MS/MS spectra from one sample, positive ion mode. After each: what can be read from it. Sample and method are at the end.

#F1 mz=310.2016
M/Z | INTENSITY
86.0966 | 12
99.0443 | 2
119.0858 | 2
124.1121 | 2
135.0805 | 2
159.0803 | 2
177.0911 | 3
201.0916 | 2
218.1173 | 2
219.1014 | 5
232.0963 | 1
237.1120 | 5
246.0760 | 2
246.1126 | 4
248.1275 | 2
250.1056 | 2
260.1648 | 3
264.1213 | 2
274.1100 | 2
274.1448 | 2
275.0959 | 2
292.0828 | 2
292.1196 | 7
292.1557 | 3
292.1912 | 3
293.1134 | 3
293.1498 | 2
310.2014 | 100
The ion is C17H28NO4+. Retention 3.1 min.
Peak formulas, by exact mass: 310.2014 = precursor; 292.1912 = C17H26NO3+ (loss of H2O); 260.1648 = C16H22NO2+ (loss of CH6O2); 248.1275 = C14H18NO3+ (loss of C3H10O); 237.1120 = C13H17O4+ (loss of C4H11N); 177.0911 = C11H13O2+ (loss of C6H15NO2); 159.0803 = C11H11O+ (loss of C6H17NO3); 124.1121 = C8H14N+ (loss of C9H14O4); 119.0858 = C9H11+ (loss of C8H17NO4); 99.0443 = C5H7O2+; 86.0966 = C5H12N+

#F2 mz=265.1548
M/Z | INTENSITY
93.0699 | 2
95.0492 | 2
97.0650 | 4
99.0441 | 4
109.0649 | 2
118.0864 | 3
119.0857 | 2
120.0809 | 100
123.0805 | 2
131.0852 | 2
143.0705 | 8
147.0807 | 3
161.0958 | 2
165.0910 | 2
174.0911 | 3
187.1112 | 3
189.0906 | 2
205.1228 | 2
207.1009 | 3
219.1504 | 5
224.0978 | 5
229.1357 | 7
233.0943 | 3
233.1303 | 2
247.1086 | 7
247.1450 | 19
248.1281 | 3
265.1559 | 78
C14H21N2O3+; most likely C14H20N2O3 as [M+H]+. No structure assigned. Likely class: Carboxylic acids and derivatives. Retention 3.1 min.
Peak formulas, by exact mass: 265.1559 = precursor; 247.1450 = C14H19N2O2+ (loss of H2O); 143.0705 = C7H11O3+ (loss of C7H10N2); 120.0809 = C8H10N+ (loss of C6H11NO3); 97.0650 = C6H9O+ (loss of C8H12N2O2)

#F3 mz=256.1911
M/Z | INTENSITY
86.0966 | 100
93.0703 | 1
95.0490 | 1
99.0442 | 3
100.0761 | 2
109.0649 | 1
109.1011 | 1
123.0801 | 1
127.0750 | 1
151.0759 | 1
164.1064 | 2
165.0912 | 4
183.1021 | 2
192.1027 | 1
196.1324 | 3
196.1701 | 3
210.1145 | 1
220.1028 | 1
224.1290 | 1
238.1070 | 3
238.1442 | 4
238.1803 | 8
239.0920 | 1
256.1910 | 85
The ion is C14H26NO3+. Retention 3.1 min.
Peak formulas, by exact mass: 256.1910 = precursor; 238.1803 = C14H24NO2+ (loss of H2O); 86.0966 = C5H12N+ (loss of C9H14O3)

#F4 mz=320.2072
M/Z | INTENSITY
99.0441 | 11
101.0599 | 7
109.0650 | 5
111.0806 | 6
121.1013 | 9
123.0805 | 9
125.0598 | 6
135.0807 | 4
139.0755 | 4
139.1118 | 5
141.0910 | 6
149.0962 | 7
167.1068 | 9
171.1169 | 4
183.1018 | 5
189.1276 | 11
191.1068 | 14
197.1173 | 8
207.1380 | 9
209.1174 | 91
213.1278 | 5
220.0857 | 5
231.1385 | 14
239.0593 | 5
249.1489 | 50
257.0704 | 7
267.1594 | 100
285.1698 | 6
C15H30NO6+; most likely C15H26O6 as [M+NH4]+. No structure assigned. Retention 3.2 min.
Peak formulas, by exact mass: 285.1698 = C15H25O5+ (loss of H2O + NH3); 267.1594 = C15H23O4+ (loss of 2 H2O + NH3); 249.1489 = C15H21O3+ (loss of H9NO3); 231.1385 = C15H19O2+ (loss of H11NO4); 209.1174 = C12H17O3+ (loss of C3H13NO3); 207.1380 = C13H19O2+ (loss of C2H11NO4); 191.1068 = C12H15O2+ (loss of C3H15NO4); 189.1276 = C13H17O+ (loss of C2H13NO5); 171.1169 = C13H15+ (loss of C2H15NO6); 167.1068 = C10H15O2+ (loss of C5H15NO4); 141.0910 = C8H13O2+ (loss of C7H17NO4); 139.1118 = C9H15O+ (loss of C6H15NO5); 139.0755 = C8H11O2+ (loss of C7H19NO4); 125.0598 = C7H9O2+ (loss of C8H21NO4); 111.0806 = C7H11O+; 109.0650 = C7H9O+; 101.0599 = C5H9O2+; 99.0441 = C5H7O2+

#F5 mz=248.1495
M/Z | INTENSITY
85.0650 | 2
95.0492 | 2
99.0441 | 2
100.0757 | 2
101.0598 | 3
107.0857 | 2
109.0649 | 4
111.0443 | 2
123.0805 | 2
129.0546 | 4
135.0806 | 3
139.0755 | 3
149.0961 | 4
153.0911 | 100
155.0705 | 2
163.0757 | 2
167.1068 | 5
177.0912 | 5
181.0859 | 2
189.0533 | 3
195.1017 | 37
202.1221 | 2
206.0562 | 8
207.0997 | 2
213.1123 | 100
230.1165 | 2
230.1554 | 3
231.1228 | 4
C11H22NO5+; most likely C11H18O5 as [M+NH4]+. No structure assigned. Retention 3.3 min.
Peak formulas, by exact mass: 213.1123 = C11H17O4+ (loss of H2O + NH3); 195.1017 = C11H15O3+ (loss of 2 H2O + NH3); 177.0912 = C11H13O2+ (loss of H9NO3); 167.1068 = C10H15O2+ (loss of CH7NO3); 153.0911 = C9H13O2+ (loss of C2H9NO3); 129.0546 = C6H9O3+ (loss of C5H13NO2)

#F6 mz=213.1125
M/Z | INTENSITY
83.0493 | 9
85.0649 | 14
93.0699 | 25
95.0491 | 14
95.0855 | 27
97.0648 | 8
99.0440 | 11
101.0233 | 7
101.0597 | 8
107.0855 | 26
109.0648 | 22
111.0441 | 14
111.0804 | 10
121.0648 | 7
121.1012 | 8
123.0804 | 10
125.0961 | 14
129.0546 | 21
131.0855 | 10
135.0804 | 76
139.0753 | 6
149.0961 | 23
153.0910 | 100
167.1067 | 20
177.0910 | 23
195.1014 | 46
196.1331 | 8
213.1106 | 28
The ion is C11H17O4+. Another ion of the same compound would help confirm this. Retention 3.3 min.
Peak formulas, by exact mass: 213.1106 = precursor; 195.1014 = C11H15O3+ (loss of H2O); 177.0910 = C11H13O2+ (loss of 2 H2O); 167.1067 = C10H15O2+ (loss of CH2O2); 153.0910 = C9H13O2+ (loss of C2H4O2); 139.0753 = C8H11O2+ (loss of C3H6O2); 131.0855 = C10H11+ (loss of CH6O4); 129.0546 = C6H9O3+ (loss of C5H8O); 121.0648 = C8H9O+ (loss of C3H8O3); 111.0804 = C7H11O+ (loss of C4H6O3); 111.0441 = C6H7O2+ (loss of C5H10O2); 109.0648 = C7H9O+ (loss of C4H8O3); 107.0855 = C8H11+ (loss of C3H6O4); 101.0597 = C5H9O2+ (loss of C6H8O2); 101.0233 = C4H5O3+ (loss of C7H12O); 99.0440 = C5H7O2+ (loss of C6H10O2); 97.0648 = C6H9O+ (loss of C5H8O3); 95.0855 = C7H11+ (loss of C4H6O4); 95.0491 = C6H7O+ (loss of C5H10O3); 93.0699 = C7H9+ (loss of C4H8O4); 85.0649 = C5H9O+ (loss of C6H8O3); 83.0493 = C5H7O+ (loss of C6H10O3)

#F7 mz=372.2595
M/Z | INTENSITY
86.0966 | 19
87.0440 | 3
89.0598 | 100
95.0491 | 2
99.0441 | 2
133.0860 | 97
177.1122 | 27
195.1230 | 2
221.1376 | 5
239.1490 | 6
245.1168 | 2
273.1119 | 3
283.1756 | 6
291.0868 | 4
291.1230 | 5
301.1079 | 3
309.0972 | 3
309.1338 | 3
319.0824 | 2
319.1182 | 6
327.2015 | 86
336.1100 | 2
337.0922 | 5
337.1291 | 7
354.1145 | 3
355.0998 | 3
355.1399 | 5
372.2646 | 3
C16H38NO8+; most likely C16H34O8 as [M+NH4]+. No structure assigned. Likely class: Organooxygen compounds. Retention 3.3 min.
Candidates for C16H34O8 [M+NH4]+, with the chance of each: CCOCCOCCOCCOCCOCCOCCOCCO 0.20; not listed 0.80
Peak formulas, by exact mass: 327.2015 = C14H31O8+ (loss of C2H7N); 283.1756 = C12H27O7+ (loss of C4H11NO); 239.1490 = C10H23O6+ (loss of C6H15NO2); 177.1122 = C8H17O4+ (loss of C8H21NO4); 89.0598 = C4H9O2+

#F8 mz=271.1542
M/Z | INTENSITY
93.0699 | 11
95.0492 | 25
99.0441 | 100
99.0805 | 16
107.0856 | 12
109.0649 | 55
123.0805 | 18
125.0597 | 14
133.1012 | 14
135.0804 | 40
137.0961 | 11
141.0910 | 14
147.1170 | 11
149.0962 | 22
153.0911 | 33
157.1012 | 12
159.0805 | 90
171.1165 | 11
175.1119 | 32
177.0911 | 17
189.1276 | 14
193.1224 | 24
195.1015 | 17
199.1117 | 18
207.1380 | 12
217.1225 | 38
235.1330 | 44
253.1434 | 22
The ion is C14H23O5+. Retention 3.3 min.
Peak formulas, by exact mass: 253.1434 = C14H21O4+ (loss of H2O); 235.1330 = C14H19O3+ (loss of 2 H2O); 217.1225 = C14H17O2+ (loss of 3 H2O); 207.1380 = C13H19O2+ (loss of CH2O2 + H2O); 199.1117 = C14H15O+ (loss of H8O4); 195.1015 = C11H15O3+ (loss of C3H8O2); 193.1224 = C12H17O2+ (loss of C2H6O3); 189.1276 = C13H17O+ (loss of CH6O4); 177.0911 = C11H13O2+ (loss of C3H10O3); 175.1119 = C12H15O+ (loss of C2H8O4); 171.1165 = C13H15+ (loss of CH8O5); 159.0805 = C11H11O+ (loss of C3H12O4); 157.1012 = C12H13+ (loss of C2H10O5); 153.0911 = C9H13O2+ (loss of C5H10O3); 147.1170 = C11H15+ (loss of C3H8O5); 141.0910 = C8H13O2+ (loss of C6H10O3); 137.0961 = C9H13O+ (loss of C5H10O4); 125.0597 = C7H9O2+ (loss of C7H14O3); 109.0649 = C7H9O+ (loss of C7H14O4); 107.0856 = C8H11+ (loss of C6H12O5); 99.0805 = C6H11O+ (loss of C8H12O4); 99.0441 = C5H7O2+ (loss of C9H16O3); 95.0492 = C6H7O+ (loss of C8H16O4); 93.0699 = C7H9+ (loss of C7H14O5)

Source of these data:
Source given for the study: environmental samples
Acquired on: Q Exactive
Preparation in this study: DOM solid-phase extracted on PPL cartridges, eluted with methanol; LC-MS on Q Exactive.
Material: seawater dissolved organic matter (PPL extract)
Setting: water depth 10 m
Extract: PPL solid-phase extraction, methanol
Data set: DOM - Patagonia Fjord
Tags: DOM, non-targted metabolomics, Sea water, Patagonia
